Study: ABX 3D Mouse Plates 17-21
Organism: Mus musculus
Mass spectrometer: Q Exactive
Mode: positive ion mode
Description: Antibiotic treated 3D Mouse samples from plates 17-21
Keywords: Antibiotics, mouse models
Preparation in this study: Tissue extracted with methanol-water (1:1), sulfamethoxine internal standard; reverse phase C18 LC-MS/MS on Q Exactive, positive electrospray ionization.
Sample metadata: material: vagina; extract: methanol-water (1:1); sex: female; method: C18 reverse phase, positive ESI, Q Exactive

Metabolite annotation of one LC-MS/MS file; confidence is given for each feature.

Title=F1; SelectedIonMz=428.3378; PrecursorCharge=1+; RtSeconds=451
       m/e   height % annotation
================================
   69.0704         15    C5H9+
   81.0702         17    C6H9+
   83.0858         16   C6H11+
   85.0287         55  C4H5O2+
   95.0857         21   C7H11+
   97.1011         15   C7H13+
  109.1012         14   C8H13+
  311.2944        100 C20H39O2+
  319.2996         25 C22H39O+
  336.3276         17 C22H42NO+ (loss of C2H4O4)
//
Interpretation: acylcarnitine; CAR 17:1;O; C24H45NO5; [M+H]+.

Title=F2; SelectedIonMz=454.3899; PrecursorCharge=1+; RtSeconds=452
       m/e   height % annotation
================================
   60.0813         12  C3H10N+
   71.0858          4
   85.0287        100  C4H5O2+
  144.1020          4
  454.3897         46 C27H52NO4+ precursor
//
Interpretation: Fragments are those of a acylcarnitine. Mass fits CAR 20:1, C27H51NO4, as [M+H]+. Double-bond position and branching are not determined.

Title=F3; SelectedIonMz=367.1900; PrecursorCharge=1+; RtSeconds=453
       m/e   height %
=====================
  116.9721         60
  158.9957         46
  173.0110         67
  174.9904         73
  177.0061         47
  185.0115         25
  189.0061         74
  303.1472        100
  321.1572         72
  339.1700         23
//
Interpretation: No confident match or formula.
